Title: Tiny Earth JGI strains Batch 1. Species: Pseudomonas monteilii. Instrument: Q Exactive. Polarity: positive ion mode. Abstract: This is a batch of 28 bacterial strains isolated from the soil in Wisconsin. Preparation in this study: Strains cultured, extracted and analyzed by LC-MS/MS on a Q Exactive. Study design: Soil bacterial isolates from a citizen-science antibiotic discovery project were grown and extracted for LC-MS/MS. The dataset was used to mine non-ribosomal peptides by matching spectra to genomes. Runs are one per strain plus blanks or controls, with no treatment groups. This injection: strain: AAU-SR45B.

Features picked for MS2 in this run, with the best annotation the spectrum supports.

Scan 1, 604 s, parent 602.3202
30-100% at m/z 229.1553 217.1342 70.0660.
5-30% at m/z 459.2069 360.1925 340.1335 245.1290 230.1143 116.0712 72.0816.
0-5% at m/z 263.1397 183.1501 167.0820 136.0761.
Ion C30H44N5O8+, likely [M+H]+ of C30H43N5O8; structure open.
Peak assignments: m/z 360.1925 C19H26N3O4+ | m/z 263.1397 C14H19N2O3+ | m/z 245.1290 C14H17N2O2+ | m/z 230.1143 C9H16N3O4+ | m/z 229.1553 C11H21N2O3+ | m/z 217.1342 C13H17N2O+ | m/z 183.1501 C10H19N2O+ | m/z 167.0820 C8H11N2O2+ | m/z 136.0761 C8H10NO+ | m/z 116.0712 C5H10NO2+ | m/z 72.0816 C4H10N+ | m/z 70.0660 C4H8N+

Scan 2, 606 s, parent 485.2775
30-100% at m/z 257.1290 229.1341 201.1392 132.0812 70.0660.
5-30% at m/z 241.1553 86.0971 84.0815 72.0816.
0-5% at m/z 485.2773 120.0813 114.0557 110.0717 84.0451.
The ion is C26H37N4O5+. Class: Carboxylic acids and derivatives.
Peak assignments: m/z 485.2773 C26H37N4O5+ precursor | m/z 257.1290 C15H17N2O2+ | m/z 241.1553 C12H21N2O3+ | m/z 229.1341 C14H17N2O+ | m/z 201.1392 C13H17N2+ | m/z 132.0812 C9H10N+ | m/z 120.0813 C8H10N+ | m/z 86.0971 C5H12N+ | m/z 84.0815 C5H10N+ | m/z 72.0816 C4H10N+ | m/z 70.0660 C4H8N+

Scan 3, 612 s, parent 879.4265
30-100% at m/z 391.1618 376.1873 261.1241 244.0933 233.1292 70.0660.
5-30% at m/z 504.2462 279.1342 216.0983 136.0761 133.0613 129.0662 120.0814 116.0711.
Ion C43H59N8O12+, likely [M+H]+ of C43H58N8O12; structure open.
Peak assignments: m/z 376.1873 C19H26N3O5+ | m/z 279.1342 C14H19N2O4+ | m/z 261.1241 C14H17N2O3+ | m/z 244.0933 C9H14N3O5+ | m/z 233.1292 C13H17N2O2+ | m/z 216.0983 C8H14N3O4+ | m/z 136.0761 C8H10NO+ | m/z 133.0613 C4H9N2O3+ | m/z 129.0662 C5H9N2O2+ | m/z 120.0814 C8H10N+ | m/z 116.0711 C5H10NO2+ | m/z 70.0660 C4H8N+

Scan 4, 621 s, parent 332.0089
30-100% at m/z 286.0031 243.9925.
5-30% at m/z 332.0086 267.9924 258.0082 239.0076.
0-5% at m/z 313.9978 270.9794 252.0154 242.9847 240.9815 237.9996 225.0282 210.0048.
Ion C12H14NO4S3+, likely [M+H]+ of C12H13NO4S3; structure open. Class: Benzothiazines.
Peak assignments: m/z 332.0086 C12H14NO4S3+ precursor | m/z 286.0031 C11H12NO2S3+ | m/z 267.9924 C11H10NOS3+ | m/z 258.0082 C10H12NOS3+ | m/z 243.9925 C9H10NOS3+ | m/z 237.9996 C10H8NO2S2+ | m/z 210.0048 C9H8NOS2+

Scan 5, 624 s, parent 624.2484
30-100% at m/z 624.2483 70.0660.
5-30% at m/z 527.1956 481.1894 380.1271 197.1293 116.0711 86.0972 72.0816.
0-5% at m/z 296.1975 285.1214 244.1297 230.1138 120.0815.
Ion C29H39N5NaO7S+, likely [M+Na]+ of C29H39N5O7S; structure open.
Peak assignments: m/z 624.2483 C29H39N5NaO7S+ precursor | m/z 527.1956 C24H32N4NaO6S+ | m/z 481.1894 C23H30N4NaO4S+ | m/z 296.1975 C15H26N3O3+ | m/z 285.1214 C14H18N2NaO3+ | m/z 244.1297 C10H18N3O4+ | m/z 230.1138 C9H16N3O4+ | m/z 197.1293 C10H17N2O2+ | m/z 120.0815 C8H10N+ | m/z 116.0711 C5H10NO2+ | m/z 86.0972 C5H12N+ | m/z 72.0816 C4H10N+ | m/z 70.0660 C4H8N+
Chance of each structure for C29H39N5O7S [M+Na]+: 0.16 CSCCC(NC(=O)C1CCC(=O)N1)C(=O)N1CCCC1C(=O)NC(Cc1ccccc1)C(=O)N1CCCC1C(=O)O (in silico) | 0.84 something else

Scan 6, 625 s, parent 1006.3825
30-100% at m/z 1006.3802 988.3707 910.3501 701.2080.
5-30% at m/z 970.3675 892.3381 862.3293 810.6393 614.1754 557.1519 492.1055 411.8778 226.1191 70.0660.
No confident match or formula.

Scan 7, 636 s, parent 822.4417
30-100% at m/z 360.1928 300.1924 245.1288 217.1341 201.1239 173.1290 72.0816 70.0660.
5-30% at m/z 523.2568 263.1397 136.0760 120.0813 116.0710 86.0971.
Ion C42H60N7O10+, likely [M+H]+ of C42H59N7O10; structure open.
Peak assignments: m/z 360.1928 C19H26N3O4+ | m/z 300.1924 C14H26N3O4+ | m/z 263.1397 C14H19N2O3+ | m/z 245.1288 C14H17N2O2+ | m/z 217.1341 C13H17N2O+ | m/z 201.1239 C9H17N2O3+ | m/z 173.1290 C8H17N2O2+ | m/z 136.0760 C8H10NO+ | m/z 120.0813 C8H10N+ | m/z 116.0710 C5H10NO2+ | m/z 86.0971 C5H12N+ | m/z 72.0816 C4H10N+ | m/z 70.0660 C4H8N+
Chance of each structure for C42H59N7O10 [M+H]+: 0.07 CC(C)CC(NC(=O)C(N)CO)C(=O)NC(C(=O)NC(Cc1ccc(O)cc1)C(=O)N1CCCC1C(=O)NC(Cc1ccccc1)C(=O)N1CCCC1C(=O)O)C(C)C (in silico) | 0.03 CCC(C)C(NC(=O)C(N)CO)C(=O)NC(C(=O)NC(Cc1ccc(O)cc1)C(=O)N1CCCC1C(=O)NC(Cc1ccccc1)C(=O)N1CCCC1C(=O)O)C(C)C (in silico) | 0.90 something else

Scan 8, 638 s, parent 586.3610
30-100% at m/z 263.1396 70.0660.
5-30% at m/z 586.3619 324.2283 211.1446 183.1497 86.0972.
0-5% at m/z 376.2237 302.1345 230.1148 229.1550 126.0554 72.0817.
Ion C31H48N5O6+, likely [M+H]+ of C31H47N5O6; structure open.
Peak assignments: m/z 586.3619 C31H48N5O6+ precursor | m/z 324.2283 C17H30N3O3+ | m/z 263.1396 C14H19N2O3+ | m/z 211.1446 C11H19N2O2+ | m/z 183.1497 C10H19N2O+ | m/z 86.0972 C5H12N+ | m/z 70.0660 C4H8N+
Chance of each structure for C31H47N5O6 [M+H]+: 0.27 CC(C)CC(N)C(=O)N1CCCC1C(=O)NC(CC(C)C)C(=O)N1CCCC1C(=O)NC(Cc1ccccc1)C(=O)O | 0.06 CCC(C)C(NC(=O)C1CCCN1C(=O)C(N)CC(C)C)C(=O)N1CCCC1C(=O)NC(Cc1ccccc1)C(=O)O (in silico) | 0.03 CCC(C)C(N)C(=O)N1CCCC1C(=O)NC(CC(C)C)C(=O)N1CCCC1C(=O)NC(Cc1ccccc1)C(=O)O (in silico) | 0.64 something else

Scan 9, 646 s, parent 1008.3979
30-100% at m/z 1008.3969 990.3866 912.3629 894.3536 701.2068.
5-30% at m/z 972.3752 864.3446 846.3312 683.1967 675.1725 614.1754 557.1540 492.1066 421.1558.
No confident match or formula.

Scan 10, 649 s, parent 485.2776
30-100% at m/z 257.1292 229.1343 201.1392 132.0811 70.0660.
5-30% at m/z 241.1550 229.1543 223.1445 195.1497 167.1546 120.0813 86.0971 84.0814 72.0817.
The ion is C26H37N4O5+. Class: Carboxylic acids and derivatives.
Peak assignments: m/z 257.1292 C15H17N2O2+ | m/z 241.1550 C12H21N2O3+ | m/z 229.1343 C14H17N2O+ | m/z 223.1445 C12H19N2O2+ | m/z 201.1392 C13H17N2+ | m/z 195.1497 C11H19N2O+ | m/z 167.1546 C10H19N2+ | m/z 132.0811 C9H10N+ | m/z 120.0813 C8H10N+ | m/z 86.0971 C5H12N+ | m/z 84.0814 C5H10N+ | m/z 72.0817 C4H10N+ | m/z 70.0660 C4H8N+

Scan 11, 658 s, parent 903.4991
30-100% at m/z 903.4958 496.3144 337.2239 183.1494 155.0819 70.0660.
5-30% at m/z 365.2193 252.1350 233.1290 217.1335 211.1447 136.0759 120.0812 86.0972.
Ion C47H67N8O10+, likely [M+H]+ of C47H66N8O10; structure open. Class: Carboxylic acids and derivatives.
Peak assignments: m/z 903.4958 C47H67N8O10+ precursor | m/z 252.1350 C12H18N3O3+ | m/z 233.1290 C13H17N2O2+ | m/z 217.1335 C13H17N2O+ | m/z 211.1447 C11H19N2O2+ | m/z 183.1494 C10H19N2O+ | m/z 155.0819 C7H11N2O2+ | m/z 136.0759 C8H10NO+ | m/z 120.0812 C8H10N+ | m/z 86.0972 C5H12N+ | m/z 70.0660 C4H8N+
Chance of each structure for C47H66N8O10 [M+H]+: 0.09 CCC(C)C(NC(=O)C1CCCN1C(=O)CNC(=O)C1CCCN1C(=O)C(Cc1ccccc1)NC(=O)C1CCCN1C(=O)C(N)Cc1ccc(O)cc1)C(=O)NC(CC(C)C)C(=O)O (in silico) | 0.04 CC(C)CC(NC(=O)C(CC(C)C)NC(=O)C1CCCN1C(=O)CNC(=O)C1CCCN1C(=O)C(Cc1ccccc1)NC(=O)C1CCCN1C(=O)C(N)Cc1ccc(O)cc1)C(=O)O (in silico) | 0.87 something else

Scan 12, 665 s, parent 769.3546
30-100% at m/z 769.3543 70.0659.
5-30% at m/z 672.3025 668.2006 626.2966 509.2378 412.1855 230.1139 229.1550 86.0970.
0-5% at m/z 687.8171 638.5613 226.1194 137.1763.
Ion C39H50N6NaO9+, likely [M+Na]+ of C39H50N6O9; structure open. Class: Polypeptides.
Peak assignments: m/z 769.3543 C39H50N6NaO9+ precursor | m/z 672.3025 C34H43N5NaO8+ | m/z 626.2966 C33H41N5NaO6+ | m/z 412.1855 C20H27N3NaO5+ | m/z 230.1139 C9H16N3O4+ | m/z 229.1550 C11H21N2O3+ | m/z 226.1194 C10H16N3O3+ | m/z 86.0970 C5H12N+ | m/z 70.0659 C4H8N+

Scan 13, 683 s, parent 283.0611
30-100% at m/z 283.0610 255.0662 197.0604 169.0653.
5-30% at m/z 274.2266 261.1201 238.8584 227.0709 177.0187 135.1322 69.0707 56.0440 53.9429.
The ion is C16H11O5+.
Peak assignments: m/z 283.0610 C16H11O5+ precursor | m/z 255.0662 C15H11O4+ | m/z 227.0709 C14H11O3+ | m/z 197.0604 C13H9O2+ | m/z 177.0187 C9H5O4+ | m/z 169.0653 C12H9O+

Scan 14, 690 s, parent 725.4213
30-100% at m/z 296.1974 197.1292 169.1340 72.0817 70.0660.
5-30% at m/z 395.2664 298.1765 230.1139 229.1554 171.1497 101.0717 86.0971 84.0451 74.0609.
Ion C33H57N8O10+, likely [M+H]+ of C33H56N8O10; structure open.
Peak assignments: m/z 298.1765 C14H24N3O4+ | m/z 296.1974 C15H26N3O3+ | m/z 230.1139 C9H16N3O4+ | m/z 229.1554 C11H21N2O3+ | m/z 197.1292 C10H17N2O2+ | m/z 171.1497 C9H19N2O+ | m/z 169.1340 C9H17N2O+ | m/z 101.0717 C4H9N2O+ | m/z 86.0971 C5H12N+ | m/z 84.0451 C4H6NO+ | m/z 74.0609 C3H8NO+ | m/z 72.0817 C4H10N+ | m/z 70.0660 C4H8N+

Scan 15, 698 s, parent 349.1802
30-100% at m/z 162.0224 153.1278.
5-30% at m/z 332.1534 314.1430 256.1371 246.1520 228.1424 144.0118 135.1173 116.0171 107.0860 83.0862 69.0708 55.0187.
Ion C15H29N2O5S+, likely [M+H]+ of C15H28N2O5S; structure open.
Peak assignments: m/z 332.1534 C15H26NO5S+ | m/z 314.1430 C15H24NO4S+ | m/z 256.1371 C13H22NO2S+ | m/z 228.1424 C12H22NOS+ | m/z 162.0224 C5H8NO3S+ | m/z 153.1278 C10H17O+ | m/z 144.0118 C5H6NO2S+ | m/z 135.1173 C10H15+ | m/z 116.0171 C4H6NOS+ | m/z 107.0860 C8H11+ | m/z 83.0862 C6H11+ | m/z 69.0708 C5H9+ | m/z 55.0187 C3H3O+

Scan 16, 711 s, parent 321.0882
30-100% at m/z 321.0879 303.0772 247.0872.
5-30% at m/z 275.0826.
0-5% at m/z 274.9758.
Ion C18H13N2O4+, likely [M+H]+ of C18H12N2O4; structure open.
Peak assignments: m/z 321.0879 C18H13N2O4+ precursor | m/z 303.0772 C18H11N2O3+ | m/z 275.0826 C17H11N2O2+ | m/z 247.0872 C16H11N2O+

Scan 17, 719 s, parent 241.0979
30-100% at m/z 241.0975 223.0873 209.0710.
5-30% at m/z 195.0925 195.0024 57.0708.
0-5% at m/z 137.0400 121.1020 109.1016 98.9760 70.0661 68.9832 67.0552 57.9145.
Ion C14H13N2O2+, likely [M+H]+ of C14H12N2O2; structure open.
Peak assignments: m/z 241.0975 C14H13N2O2+ precursor | m/z 223.0873 C14H11N2O+ | m/z 209.0710 C13H9N2O+ | m/z 195.0925 C13H11N2+ | m/z 70.0661 C4H8N+ | m/z 67.0552 C5H7+
Chance of each structure for C14H12N2O2 [M+H]+: 0.38 O=C(O)CCc1nccc2c1[nH]c1ccccc12 | 0.04 [9-(hydroxymethyl)-1,10-phenanthrolin-2-yl]methanol, OCc1ccc2ccc3ccc(CO)nc3c2n1 | 0.58 something else

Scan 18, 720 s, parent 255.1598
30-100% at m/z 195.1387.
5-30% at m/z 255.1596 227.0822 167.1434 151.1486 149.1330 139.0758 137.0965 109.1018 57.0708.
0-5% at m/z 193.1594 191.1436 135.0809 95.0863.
The ion is C14H23O4+.
Peak assignments: m/z 255.1596 C14H23O4+ precursor | m/z 195.1387 C12H19O2+ | m/z 193.1594 C13H21O+ | m/z 167.1434 C11H19O+ | m/z 151.1486 C11H19+ | m/z 149.1330 C11H17+ | m/z 139.0758 C8H11O2+ | m/z 137.0965 C9H13O+ | m/z 109.1018 C8H13+ | m/z 57.0708 C4H9+

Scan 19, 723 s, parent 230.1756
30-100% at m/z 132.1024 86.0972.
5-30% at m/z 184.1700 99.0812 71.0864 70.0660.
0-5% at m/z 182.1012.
Ion C12H24NO3+, likely [M+H]+ of C12H23NO3; structure open. Class: Carboxylic acids and derivatives.
Peak assignments: m/z 184.1700 C11H22NO+ | m/z 132.1024 C6H14NO2+ | m/z 99.0812 C6H11O+ | m/z 86.0972 C5H12N+ | m/z 71.0864 C5H11+ | m/z 70.0660 C4H8N+

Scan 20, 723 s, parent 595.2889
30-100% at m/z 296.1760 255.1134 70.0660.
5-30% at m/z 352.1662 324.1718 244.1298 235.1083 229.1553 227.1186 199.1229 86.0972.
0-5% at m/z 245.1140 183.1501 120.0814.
No confident match or formula.
